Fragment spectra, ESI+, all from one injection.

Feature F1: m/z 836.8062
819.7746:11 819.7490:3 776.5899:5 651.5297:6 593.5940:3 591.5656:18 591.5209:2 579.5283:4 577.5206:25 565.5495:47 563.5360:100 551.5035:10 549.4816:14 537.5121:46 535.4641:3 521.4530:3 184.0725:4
Ion formula C53H106NO5+; adduct and structure open. Likely class: Glycerolipids. (p = 0.92). Retention time: 658 s.
Peaks: 819.7746 C53H103O5+ (loss of NH3); 563.5360 C37H71O3+; 551.5035 C35H67O4+

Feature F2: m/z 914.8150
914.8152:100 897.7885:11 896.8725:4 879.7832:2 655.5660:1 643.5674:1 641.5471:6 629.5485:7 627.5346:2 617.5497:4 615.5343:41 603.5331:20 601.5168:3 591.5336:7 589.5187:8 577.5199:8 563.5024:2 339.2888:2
Lipid: TG 55:4 (C58H104O6, [M+NH4]+). Only the total of carbons and double bonds is known. Retention time: 633 s.
Peaks: 914.8152 C58H108NO6+ precursor; 897.7885 C58H105O6+ (loss of NH3); 879.7832 C58H103O5+ (loss of H2O + NH3); 641.5471 C42H73O4+; 629.5485 C41H73O4+; 627.5346 C41H71O4+; 617.5497 C40H73O4+; 615.5343 C40H71O4+; 603.5331 C39H71O4+; 601.5168 C39H69O4+; 591.5336 C38H71O4+; 589.5187 C38H69O4+; 577.5199 C37H69O4+; 563.5024 C36H67O4+; 339.2888 C21H39O3+

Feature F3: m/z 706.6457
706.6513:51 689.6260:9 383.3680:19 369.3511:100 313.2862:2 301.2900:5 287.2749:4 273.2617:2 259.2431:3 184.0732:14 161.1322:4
Level 3: CE 21:3 | C48H80O2 | [M+NH4]+. Retention time: 655 s.
Peaks: 706.6513 C48H84NO2+ precursor; 689.6260 C48H81O2+ (loss of NH3); 383.3680 C28H47+; 369.3511 C27H45+; 301.2900 C22H37+

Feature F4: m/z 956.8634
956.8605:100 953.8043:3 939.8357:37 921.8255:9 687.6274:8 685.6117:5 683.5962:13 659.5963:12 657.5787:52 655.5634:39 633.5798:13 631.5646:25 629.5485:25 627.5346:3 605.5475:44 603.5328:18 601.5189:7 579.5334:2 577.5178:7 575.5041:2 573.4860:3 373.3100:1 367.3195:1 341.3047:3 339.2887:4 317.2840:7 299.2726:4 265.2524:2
triacylglycerol; TG 58:4; C61H110O6; [M+NH4]+. Sum composition; the individual chains are not resolved. Retention time: 656 s.
Peaks: 956.8605 C61H114NO6+ precursor; 939.8357 C61H111O6+ (loss of NH3); 921.8255 C61H109O5+ (loss of H2O + NH3); 687.6274 C45H83O4+; 685.6117 C45H81O4+; 683.5962 C45H79O4+; 659.5963 C43H79O4+; 657.5787 C43H77O4+; 655.5634 C43H75O4+; 633.5798 C41H77O4+; 631.5646 C41H75O4+; 629.5485 C41H73O4+; 627.5346 C41H71O4+; 605.5475 C39H73O4+; 603.5328 C39H71O4+; 601.5189 C39H69O4+; 579.5334 C37H71O4+; 577.5178 C37H69O4+; 575.5041 C37H67O4+; 573.4860 C37H65O4+; 341.3047 C21H41O3+; 339.2887 C21H39O3+; 317.2840 C22H37O+; 299.2726 C22H35+

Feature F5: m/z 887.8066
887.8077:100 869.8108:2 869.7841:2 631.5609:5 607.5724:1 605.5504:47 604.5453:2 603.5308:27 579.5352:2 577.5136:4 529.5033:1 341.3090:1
Likely formula C57H106O6 ([M+H]+, ion C57H107O6+). Likely class: Glycerolipids. (p = 0.97). Retention time: 650 s.
Peaks: 887.8077 C57H107O6+ precursor; 605.5504 C39H73O4+; 603.5308 C39H71O4+

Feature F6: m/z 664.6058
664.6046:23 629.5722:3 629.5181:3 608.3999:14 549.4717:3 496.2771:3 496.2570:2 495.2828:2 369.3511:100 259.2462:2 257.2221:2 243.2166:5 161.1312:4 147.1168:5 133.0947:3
CE 18:3, C45H74O2, [M+NH4]+; cholesteryl ester by its class-specific fragments. The chain is known only by its carbons and double bonds. Retention time: 632 s.
Peaks: 664.6046 C45H78NO2+ precursor; 369.3511 C27H45+; 147.1168 C11H15+

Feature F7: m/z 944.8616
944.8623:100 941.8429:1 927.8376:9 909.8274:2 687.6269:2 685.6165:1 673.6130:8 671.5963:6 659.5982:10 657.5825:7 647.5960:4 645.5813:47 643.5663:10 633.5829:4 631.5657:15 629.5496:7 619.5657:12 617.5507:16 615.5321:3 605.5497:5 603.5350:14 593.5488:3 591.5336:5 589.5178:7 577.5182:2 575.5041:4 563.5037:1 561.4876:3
Lipid: TG 57:3 (C60H110O6, [M+NH4]+). Only the total of carbons and double bonds is known. Retention time: 659 s.
Peaks: 944.8623 C60H114NO6+ precursor; 927.8376 C60H111O6+ (loss of NH3); 673.6130 C44H81O4+; 671.5963 C44H79O4+; 659.5982 C43H79O4+; 657.5825 C43H77O4+; 647.5960 C42H79O4+; 645.5813 C42H77O4+; 643.5663 C42H75O4+; 633.5829 C41H77O4+; 631.5657 C41H75O4+; 629.5496 C41H73O4+; 619.5657 C40H75O4+; 617.5507 C40H73O4+; 615.5321 C40H71O4+; 605.5497 C39H73O4+; 603.5350 C39H71O4+; 593.5488 C38H73O4+; 591.5336 C38H71O4+; 589.5178 C38H69O4+; 575.5041 C37H67O4+; 561.4876 C36H65O4+

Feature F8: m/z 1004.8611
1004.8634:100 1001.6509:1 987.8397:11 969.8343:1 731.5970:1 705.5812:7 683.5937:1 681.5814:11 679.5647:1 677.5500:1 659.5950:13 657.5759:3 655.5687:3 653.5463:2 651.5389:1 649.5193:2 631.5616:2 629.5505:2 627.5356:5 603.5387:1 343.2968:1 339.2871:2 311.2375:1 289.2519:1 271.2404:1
Ion formula C65H114NO6+; adduct and structure open. Likely class: Glycerolipids. (p = 0.96). Retention time: 644 s.
Peaks: 1004.8634 C65H114NO6+ precursor; 987.8397 C65H111O6+ (loss of NH3); 731.5970 C49H79O4+; 705.5812 C47H77O4+; 683.5937 C45H79O4+; 681.5814 C45H77O4+; 679.5647 C45H75O4+; 677.5500 C45H73O4+; 659.5950 C43H79O4+; 653.5463 C43H73O4+; 651.5389 C43H71O4+; 649.5193 C43H69O4+; 631.5616 C41H75O4+; 629.5505 C41H73O4+; 627.5356 C41H71O4+; 339.2871 C21H39O3+; 311.2375 C22H31O+; 271.2404 C20H31+

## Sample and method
Source: Homo sapiens
Material: cells
Time: 24 hours
Dose: 200 uM
Treatment: BSA-oleic acid
Method: positive mode QTOF
Strain: HuH-7_Lok
Medium: delipidated serum DMEM
Genotype: mock
Study: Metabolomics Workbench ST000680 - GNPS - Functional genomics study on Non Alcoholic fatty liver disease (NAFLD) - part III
